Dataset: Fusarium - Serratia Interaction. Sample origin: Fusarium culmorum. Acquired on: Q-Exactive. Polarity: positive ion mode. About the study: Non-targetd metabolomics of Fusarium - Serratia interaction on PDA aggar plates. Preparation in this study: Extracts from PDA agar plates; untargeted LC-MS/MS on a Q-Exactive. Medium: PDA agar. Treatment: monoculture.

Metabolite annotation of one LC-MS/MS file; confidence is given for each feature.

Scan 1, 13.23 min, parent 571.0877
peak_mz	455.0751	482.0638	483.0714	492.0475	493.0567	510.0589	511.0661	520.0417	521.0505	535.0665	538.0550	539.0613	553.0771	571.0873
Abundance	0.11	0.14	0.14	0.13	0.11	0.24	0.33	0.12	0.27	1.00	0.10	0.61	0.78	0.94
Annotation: Ion C30H19O12+, likely [M+H]+ of C30H18O12; structure open. Confidence 0.98.
Fragment ions: 455.0751 = C26H15O8+; 482.0638 = C27H14O9+•; 483.0714 = C27H15O9+; 511.0661 = C28H15O10+; 539.0613 = C29H15O11+; 553.0771 = C30H17O11+; 571.0873 = C30H19O12+ precursor

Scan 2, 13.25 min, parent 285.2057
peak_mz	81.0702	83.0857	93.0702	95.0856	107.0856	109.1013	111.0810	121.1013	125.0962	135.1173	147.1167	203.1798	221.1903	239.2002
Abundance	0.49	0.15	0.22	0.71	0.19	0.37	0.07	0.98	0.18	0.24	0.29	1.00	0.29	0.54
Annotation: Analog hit: FA 12:2;O2 | [M+H]+ | delta +56.0626 | +C4H8. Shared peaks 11, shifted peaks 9. Ion C16H29O4+, neutral C16H28O4. The link is tentative.
Fragment ions: 81.0702 = C6H9+; 83.0857 = C6H11+; 93.0702 = C7H9+; 95.0856 = C7H11+; 107.0856 = C8H11+; 109.1013 = C8H13+; 111.0810 = C7H11O+; 121.1013 = C9H13+; 135.1173 = C10H15+; 147.1167 = C11H15+; 203.1798 = C15H23+; 221.1903 = C15H25O+; 239.2002 = C15H27O2+

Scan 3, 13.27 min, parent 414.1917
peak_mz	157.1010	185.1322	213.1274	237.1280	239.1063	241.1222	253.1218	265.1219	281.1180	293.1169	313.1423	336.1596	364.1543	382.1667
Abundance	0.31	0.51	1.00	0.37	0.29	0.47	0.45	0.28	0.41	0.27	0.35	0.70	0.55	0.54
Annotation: Ion formula C23H28NO6+; adduct and structure open. Confidence 1.00.
Fragment ions: 157.1010 = C12H13+; 185.1322 = C14H17+; 213.1274 = C15H17O+; 237.1280 = C17H17O+; 239.1063 = C16H15O2+; 241.1222 = C16H17O2+; 253.1218 = C17H17O2+; 265.1219 = C18H17O2+; 281.1180 = C18H17O3+; 293.1169 = C19H17O3+; 313.1423 = C19H21O4+; 336.1596 = C21H22NO3+; 364.1543 = C22H22NO4+; 382.1667 = C22H24NO5+

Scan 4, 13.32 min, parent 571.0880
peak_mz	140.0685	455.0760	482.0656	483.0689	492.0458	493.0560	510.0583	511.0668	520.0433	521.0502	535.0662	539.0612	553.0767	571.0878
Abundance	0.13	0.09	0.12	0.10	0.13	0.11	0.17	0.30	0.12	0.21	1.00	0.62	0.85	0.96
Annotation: Ion C30H19O12+, likely [M+H]+ of C30H18O12; structure open. Confidence 0.98.
Fragment ions: 455.0760 = C26H15O8+; 482.0656 = C27H14O9+•; 483.0689 = C27H15O9+; 511.0668 = C28H15O10+; 539.0612 = C29H15O11+; 553.0767 = C30H17O11+; 571.0878 = C30H19O12+ precursor

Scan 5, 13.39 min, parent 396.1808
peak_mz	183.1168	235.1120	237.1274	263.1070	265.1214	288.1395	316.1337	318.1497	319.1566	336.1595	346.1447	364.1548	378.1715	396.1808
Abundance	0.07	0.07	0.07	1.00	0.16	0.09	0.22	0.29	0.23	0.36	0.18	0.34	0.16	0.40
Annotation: Ion formula C23H26NO5+; adduct and structure open. Confidence 1.00.
Fragment ions: 183.1168 = C14H15+; 235.1120 = C17H15O+; 237.1274 = C17H17O+; 263.1070 = C18H15O2+; 265.1214 = C18H17O2+; 288.1395 = C20H18NO+; 316.1337 = C21H18NO2+; 318.1497 = C21H20NO2+; 319.1566 = C21H21NO2+•; 336.1595 = C21H22NO3+; 346.1447 = C22H20NO3+; 364.1548 = C22H22NO4+; 378.1715 = C23H24NO4+; 396.1808 = C23H26NO5+ precursor

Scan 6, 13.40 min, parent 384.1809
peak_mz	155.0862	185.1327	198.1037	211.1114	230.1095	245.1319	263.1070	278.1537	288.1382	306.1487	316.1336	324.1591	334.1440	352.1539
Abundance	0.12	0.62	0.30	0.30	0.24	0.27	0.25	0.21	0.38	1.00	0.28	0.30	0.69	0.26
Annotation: Ion formula C22H26NO5+; adduct and structure open. Confidence 0.97.
Fragment ions: 155.0862 = C12H11+; 185.1327 = C14H17+; 198.1037 = C14H14O+•; 211.1114 = C15H15O+; 230.1095 = C18H14+•; 245.1319 = C19H17+; 263.1070 = C18H15O2+; 278.1537 = C19H20NO+; 288.1382 = C20H18NO+; 306.1487 = C20H20NO2+; 316.1336 = C21H18NO2+; 324.1591 = C20H22NO3+; 334.1440 = C21H20NO3+; 352.1539 = C21H22NO4+

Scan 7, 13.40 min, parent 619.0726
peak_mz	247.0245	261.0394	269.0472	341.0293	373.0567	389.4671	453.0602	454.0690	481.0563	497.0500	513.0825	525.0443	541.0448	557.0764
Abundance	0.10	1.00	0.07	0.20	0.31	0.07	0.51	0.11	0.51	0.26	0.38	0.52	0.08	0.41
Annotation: Not annotated.

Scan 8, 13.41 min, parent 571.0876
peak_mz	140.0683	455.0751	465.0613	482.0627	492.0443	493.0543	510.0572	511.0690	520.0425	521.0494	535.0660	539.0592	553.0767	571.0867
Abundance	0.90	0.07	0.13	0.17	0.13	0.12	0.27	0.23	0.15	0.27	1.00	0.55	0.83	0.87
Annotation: Ion C30H19O12+, likely [M+H]+ of C30H18O12; structure open. Confidence 0.98.
Fragment ions: 455.0751 = C26H15O8+; 482.0627 = C27H14O9+•; 511.0690 = C28H15O10+; 539.0592 = C29H15O11+; 553.0767 = C30H17O11+; 571.0867 = C30H19O12+ precursor

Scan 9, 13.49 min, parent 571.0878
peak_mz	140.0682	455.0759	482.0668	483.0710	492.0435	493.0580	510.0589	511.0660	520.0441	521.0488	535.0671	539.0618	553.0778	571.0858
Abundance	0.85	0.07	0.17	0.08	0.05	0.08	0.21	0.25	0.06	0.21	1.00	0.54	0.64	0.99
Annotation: Ion C30H19O12+, likely [M+H]+ of C30H18O12; structure open. Confidence 0.98.
Fragment ions: 455.0759 = C26H15O8+; 511.0660 = C28H15O10+; 539.0618 = C29H15O11+; 553.0778 = C30H17O11+; 571.0858 = C30H19O12+ precursor

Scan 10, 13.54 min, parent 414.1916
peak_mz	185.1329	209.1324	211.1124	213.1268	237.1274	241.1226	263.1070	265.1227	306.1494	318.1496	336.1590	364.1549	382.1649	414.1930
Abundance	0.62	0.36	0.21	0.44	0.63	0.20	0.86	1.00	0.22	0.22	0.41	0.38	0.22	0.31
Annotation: Ion formula C23H28NO6+; adduct and structure open. Confidence 1.00.
Fragment ions: 185.1329 = C14H17+; 209.1324 = C16H17+; 211.1124 = C15H15O+; 213.1268 = C15H17O+; 237.1274 = C17H17O+; 241.1226 = C16H17O2+; 263.1070 = C18H15O2+; 265.1227 = C18H17O2+; 306.1494 = C20H20NO2+; 318.1496 = C21H20NO2+; 336.1590 = C21H22NO3+; 364.1549 = C22H22NO4+; 382.1649 = C22H24NO5+; 414.1930 = C23H28NO6+ precursor

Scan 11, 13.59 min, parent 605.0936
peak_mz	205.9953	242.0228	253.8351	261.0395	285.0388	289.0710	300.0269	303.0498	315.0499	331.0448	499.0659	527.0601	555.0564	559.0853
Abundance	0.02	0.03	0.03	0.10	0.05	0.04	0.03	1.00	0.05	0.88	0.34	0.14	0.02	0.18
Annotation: Ion formula C30H21O14+; adduct and structure open. Confidence 0.97.
Fragment ions: 261.0395 = C13H9O6+; 285.0388 = C15H9O6+; 303.0498 = C15H11O7+; 315.0499 = C16H11O7+; 331.0448 = C16H11O8+; 499.0659 = C27H15O10+; 527.0601 = C28H15O11+; 559.0853 = C29H19O12+

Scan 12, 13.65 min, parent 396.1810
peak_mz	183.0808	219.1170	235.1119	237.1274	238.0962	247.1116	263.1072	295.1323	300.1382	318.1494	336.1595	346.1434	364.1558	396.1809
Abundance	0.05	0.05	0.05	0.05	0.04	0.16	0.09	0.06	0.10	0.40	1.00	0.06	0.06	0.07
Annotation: Ion formula C23H26NO5+; adduct and structure open. Confidence 1.00.
Fragment ions: 183.0808 = C13H11O+; 219.1170 = C17H15+; 235.1119 = C17H15O+; 237.1274 = C17H17O+; 247.1116 = C18H15O+; 263.1072 = C18H15O2+; 295.1323 = C19H19O3+; 300.1382 = C21H18NO+; 318.1494 = C21H20NO2+; 336.1595 = C21H22NO3+; 346.1434 = C22H20NO3+; 364.1558 = C22H22NO4+; 396.1809 = C23H26NO5+ precursor

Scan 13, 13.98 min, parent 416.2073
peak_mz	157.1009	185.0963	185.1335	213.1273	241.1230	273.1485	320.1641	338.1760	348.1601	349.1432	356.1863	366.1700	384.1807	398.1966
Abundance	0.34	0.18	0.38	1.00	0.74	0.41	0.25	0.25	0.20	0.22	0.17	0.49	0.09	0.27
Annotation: Ion formula C23H30NO6+; adduct and structure open. Confidence 1.00.
Fragment ions: 157.1009 = C12H13+; 185.0963 = C13H13O+; 185.1335 = C14H17+; 213.1273 = C15H17O+; 241.1230 = C16H17O2+; 273.1485 = C17H21O3+; 320.1641 = C21H22NO2+; 338.1760 = C21H24NO3+; 348.1601 = C22H22NO3+; 349.1432 = C22H21O4+; 356.1863 = C21H26NO4+; 366.1700 = C22H24NO4+; 384.1807 = C22H26NO5+; 398.1966 = C23H28NO5+

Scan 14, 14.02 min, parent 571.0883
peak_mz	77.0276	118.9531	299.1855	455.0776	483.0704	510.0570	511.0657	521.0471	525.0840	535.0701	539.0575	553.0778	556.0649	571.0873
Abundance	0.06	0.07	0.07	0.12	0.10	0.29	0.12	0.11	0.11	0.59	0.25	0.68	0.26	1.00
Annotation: Ion formula C30H19O12+; adduct and structure open. Confidence 0.99.
Fragment ions: 455.0776 = C26H15O8+; 483.0704 = C27H15O9+; 511.0657 = C28H15O10+; 525.0840 = C29H17O10+; 553.0778 = C30H17O11+; 556.0649 = C29H16O12+•; 571.0873 = C30H19O12+ precursor

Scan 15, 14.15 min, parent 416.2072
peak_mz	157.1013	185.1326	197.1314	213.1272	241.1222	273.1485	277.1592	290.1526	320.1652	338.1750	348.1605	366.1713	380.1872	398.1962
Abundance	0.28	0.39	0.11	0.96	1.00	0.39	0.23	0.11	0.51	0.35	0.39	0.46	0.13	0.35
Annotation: Ion formula C23H30NO6+; adduct and structure open. Class: Prenol lipids. Confidence 1.00.
Fragment ions: 157.1013 = C12H13+; 185.1326 = C14H17+; 213.1272 = C15H17O+; 241.1222 = C16H17O2+; 273.1485 = C17H21O3+; 277.1592 = C20H21O+; 290.1526 = C20H20NO+; 320.1652 = C21H22NO2+; 338.1750 = C21H24NO3+; 348.1605 = C22H22NO3+; 366.1713 = C22H24NO4+; 380.1872 = C23H26NO4+; 398.1962 = C23H28NO5+

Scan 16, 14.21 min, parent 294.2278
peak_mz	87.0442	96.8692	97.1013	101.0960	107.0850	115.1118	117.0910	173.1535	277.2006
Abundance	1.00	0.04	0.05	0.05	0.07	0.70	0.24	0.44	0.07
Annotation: Ion C14H32NO5+, likely [M+NH4]+ of C14H28O5; structure open. Confidence 0.98.
Fragment ions: 87.0442 = C4H7O2+; 97.1013 = C7H13+; 101.0960 = C6H13O+; 107.0850 = C8H11+; 115.1118 = C7H15O+; 117.0910 = C6H13O2+; 173.1535 = C10H21O2+; 277.2006 = C14H29O5+
Chance of each structure for C14H28O5 [M+NH4]+: 0.09 2-[2-(2-butoxypropoxy)propoxy]propyl formate, CCCCOC(C)COC(C)COC(C)COC=O; 0.07 CCCCOCC(C)OCC(C)OCC(C)OC=O (in silico); 0.03 CCCCOCCCOCCCOCCCOC=O (in silico); 0.03 2-[2-(2-butan-2-yloxypropoxy)propoxy]propyl formate, CCC(C)OC(C)COC(C)COC(C)COC=O; 0.78 something else

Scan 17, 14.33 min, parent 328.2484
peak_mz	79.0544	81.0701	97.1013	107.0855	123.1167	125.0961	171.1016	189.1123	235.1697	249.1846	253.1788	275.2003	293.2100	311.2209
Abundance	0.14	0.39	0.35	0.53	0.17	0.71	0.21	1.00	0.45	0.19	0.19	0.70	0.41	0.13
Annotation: Ion formula C18H34NO4+; adduct and structure open. Confidence 1.00.
Fragment ions: 79.0544 = C6H7+; 81.0701 = C6H9+; 97.1013 = C7H13+; 107.0855 = C8H11+; 123.1167 = C9H15+; 125.0961 = C8H13O+; 171.1016 = C9H15O3+; 189.1123 = C9H17O4+; 235.1697 = C15H23O2+; 249.1846 = C16H25O2+; 253.1788 = C15H25O3+; 275.2003 = C18H27O2+; 293.2100 = C18H29O3+; 311.2209 = C18H31O4+

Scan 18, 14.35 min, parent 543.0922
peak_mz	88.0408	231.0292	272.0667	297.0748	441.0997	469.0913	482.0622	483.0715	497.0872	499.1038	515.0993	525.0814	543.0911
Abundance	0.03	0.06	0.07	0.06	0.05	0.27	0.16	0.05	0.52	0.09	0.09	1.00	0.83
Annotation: Ion formula C29H19O11+; adduct and structure open. Confidence 0.92.
Fragment ions: 231.0292 = C12H7O5+; 297.0748 = C17H13O5+; 469.0913 = C27H17O8+; 482.0622 = C27H14O9+•; 483.0715 = C27H15O9+; 497.0872 = C28H17O9+; 499.1038 = C28H19O9+; 515.0993 = C28H19O10+; 525.0814 = C29H17O10+; 543.0911 = C29H19O11+ precursor

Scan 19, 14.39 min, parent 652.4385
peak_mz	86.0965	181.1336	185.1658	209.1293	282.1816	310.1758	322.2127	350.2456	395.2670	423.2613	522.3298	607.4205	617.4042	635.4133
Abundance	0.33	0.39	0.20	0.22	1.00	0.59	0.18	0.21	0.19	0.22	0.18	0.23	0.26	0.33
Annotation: Ion C32H58N7O7+, likely [M+NH4]+ of C32H54N6O7; structure open. Confidence 0.98.
Fragment ions: 86.0965 = C5H12N+; 181.1336 = C10H17N2O+; 185.1658 = C10H21N2O+; 209.1293 = C11H17N2O2+; 282.1816 = C14H24N3O3+; 310.1758 = C15H24N3O4+; 322.2127 = C17H28N3O3+; 423.2613 = C21H35N4O5+; 522.3298 = C26H44N5O6+; 607.4205 = C31H55N6O6+; 617.4042 = C32H53N6O6+; 635.4133 = C32H55N6O7+

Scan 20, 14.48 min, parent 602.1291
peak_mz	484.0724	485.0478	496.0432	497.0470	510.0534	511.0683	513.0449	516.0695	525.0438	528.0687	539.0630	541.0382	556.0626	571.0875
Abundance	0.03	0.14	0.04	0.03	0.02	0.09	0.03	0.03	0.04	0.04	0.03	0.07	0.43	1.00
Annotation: No annotation.

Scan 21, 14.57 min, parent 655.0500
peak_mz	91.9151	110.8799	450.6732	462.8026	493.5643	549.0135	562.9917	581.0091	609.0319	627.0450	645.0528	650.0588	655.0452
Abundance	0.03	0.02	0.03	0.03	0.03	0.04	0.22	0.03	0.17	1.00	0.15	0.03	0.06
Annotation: No annotation.

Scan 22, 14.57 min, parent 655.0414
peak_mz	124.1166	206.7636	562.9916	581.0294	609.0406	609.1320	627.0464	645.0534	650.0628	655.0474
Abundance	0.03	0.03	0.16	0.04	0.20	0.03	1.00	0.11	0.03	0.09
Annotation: Not annotated.

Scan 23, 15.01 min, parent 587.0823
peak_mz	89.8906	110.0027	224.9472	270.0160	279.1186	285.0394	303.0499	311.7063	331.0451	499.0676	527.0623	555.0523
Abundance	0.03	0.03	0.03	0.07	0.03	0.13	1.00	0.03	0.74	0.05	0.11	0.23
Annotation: Ion C30H19O13+, likely [M+H]+ of C30H18O13; structure open. Confidence 0.92.
Fragment ions: 285.0394 = C15H9O6+; 303.0499 = C15H11O7+; 331.0451 = C16H11O8+; 499.0676 = C27H15O10+; 527.0623 = C28H15O11+

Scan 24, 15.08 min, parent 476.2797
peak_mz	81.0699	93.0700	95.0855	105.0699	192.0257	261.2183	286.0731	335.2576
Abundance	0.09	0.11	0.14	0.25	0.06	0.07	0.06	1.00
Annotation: [M+H]+ of LPE 18:3, C23H42NO7P (rule-based lipid annotation).
Fragment ions: 81.0699 = C6H9+; 93.0700 = C7H9+; 95.0855 = C7H11+; 105.0699 = C8H9+; 335.2576 = C21H35O3+

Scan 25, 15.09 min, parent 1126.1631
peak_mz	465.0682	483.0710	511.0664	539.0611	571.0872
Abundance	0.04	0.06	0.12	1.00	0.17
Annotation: Not annotated.

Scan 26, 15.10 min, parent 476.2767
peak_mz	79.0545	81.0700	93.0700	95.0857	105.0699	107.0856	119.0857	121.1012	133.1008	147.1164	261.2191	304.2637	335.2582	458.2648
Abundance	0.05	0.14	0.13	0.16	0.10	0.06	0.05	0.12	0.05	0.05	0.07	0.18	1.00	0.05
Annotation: lysophosphatidylethanolamine; LPE 18:3; C23H42NO7P; [M+H]+.
Fragment ions: 79.0545 = C6H7+; 81.0700 = C6H9+; 93.0700 = C7H9+; 95.0857 = C7H11+; 105.0699 = C8H9+; 107.0856 = C8H11+; 119.0857 = C9H11+; 121.1012 = C9H13+; 133.1008 = C10H13+; 147.1164 = C11H15+; 304.2637 = C20H34NO+; 335.2582 = C21H35O3+; 458.2648 = C23H41NO6P+

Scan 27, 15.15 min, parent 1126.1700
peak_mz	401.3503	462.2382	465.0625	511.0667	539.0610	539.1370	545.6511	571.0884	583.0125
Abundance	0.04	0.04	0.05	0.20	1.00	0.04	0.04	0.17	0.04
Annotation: Unassigned.

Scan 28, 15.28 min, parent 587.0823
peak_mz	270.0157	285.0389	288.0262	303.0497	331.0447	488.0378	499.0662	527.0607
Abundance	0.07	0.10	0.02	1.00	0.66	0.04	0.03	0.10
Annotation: Ion C30H19O13+, likely [M+H]+ of C30H18O13; structure open. Confidence 0.92.
Fragment ions: 285.0389 = C15H9O6+; 303.0497 = C15H11O7+; 331.0447 = C16H11O8+; 527.0607 = C28H15O11+

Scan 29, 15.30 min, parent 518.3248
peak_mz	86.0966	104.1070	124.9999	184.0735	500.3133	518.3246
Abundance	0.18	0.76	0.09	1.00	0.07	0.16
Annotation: [M+H]+ of LPC 18:3, C26H48NO7P (rule-based lipid annotation).
Fragment ions: 86.0966 = C5H12N+; 104.1070 = C5H14NO+; 124.9999 = C2H6O4P+; 184.0735 = C5H15NO4P+; 500.3133 = C26H47NO6P+; 518.3246 = C26H49NO7P+ precursor

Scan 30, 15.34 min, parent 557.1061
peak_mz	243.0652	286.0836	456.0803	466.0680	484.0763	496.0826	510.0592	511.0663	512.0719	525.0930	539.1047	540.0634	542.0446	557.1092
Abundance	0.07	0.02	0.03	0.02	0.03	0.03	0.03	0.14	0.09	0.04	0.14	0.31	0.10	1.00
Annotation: No annotation.

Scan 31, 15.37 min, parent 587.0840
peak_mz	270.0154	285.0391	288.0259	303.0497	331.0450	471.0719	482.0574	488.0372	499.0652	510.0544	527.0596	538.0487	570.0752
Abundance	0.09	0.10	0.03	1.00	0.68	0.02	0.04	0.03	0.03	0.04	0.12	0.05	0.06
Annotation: Ion C30H19O13+, likely [M+H]+ of C30H18O13; structure open. Confidence 0.92.
Fragment ions: 285.0391 = C15H9O6+; 303.0497 = C15H11O7+; 331.0450 = C16H11O8+; 527.0596 = C28H15O11+

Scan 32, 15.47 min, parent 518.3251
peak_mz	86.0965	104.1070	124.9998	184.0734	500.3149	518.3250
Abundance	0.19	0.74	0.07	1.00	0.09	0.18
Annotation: Fragments are those of a lysophosphatidylcholine. Mass fits LPC 18:3, C26H48NO7P, as [M+H]+.
Fragment ions: 86.0965 = C5H12N+; 104.1070 = C5H14NO+; 124.9998 = C2H6O4P+; 184.0734 = C5H15NO4P+; 500.3149 = C26H47NO6P+; 518.3250 = C26H49NO7P+ precursor

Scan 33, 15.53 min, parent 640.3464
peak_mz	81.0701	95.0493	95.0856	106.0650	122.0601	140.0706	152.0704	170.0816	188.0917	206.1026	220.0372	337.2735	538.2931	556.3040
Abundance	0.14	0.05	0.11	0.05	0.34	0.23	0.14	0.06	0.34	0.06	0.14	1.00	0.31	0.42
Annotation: Ion C29H55NO12P+, likely [M+H]+ of C29H54NO12P; structure open. Confidence 0.92.
Fragment ions: 81.0701 = C6H9+; 95.0493 = C6H7O+; 95.0856 = C7H11+; 106.0650 = C7H8N+; 122.0601 = C7H8NO+; 140.0706 = C7H10NO2+; 152.0704 = C8H10NO2+; 170.0816 = C8H12NO3+; 188.0917 = C8H14NO4+; 206.1026 = C8H16NO5+; 220.0372 = C7H11NO5P+; 337.2735 = C21H37O3+; 538.2931 = C28H45NO7P+; 556.3040 = C28H47NO8P+
Chance of each structure for C29H54NO12P [M+H]+: 0.39 CCCCCC=CCC=CCCCCCCCC(=O)OCC(O)COP(=O)(O)OCCNCC1(O)OCC(O)C(O)C1O; 0.27 CCCCCC=CCC=CCCCCCCCC(=O)OC(CO)COP(=O)(O)OCCNCC1(O)OCC(O)C(O)C1O; 0.06 Hexosyl LPE 18:2, CCCCCC=CCC=CCCCCCCCC(=O)OC(CO)COP(=O)(O)OCCNC1OC(CO)C(O)C(O)C1O; 0.28 something else
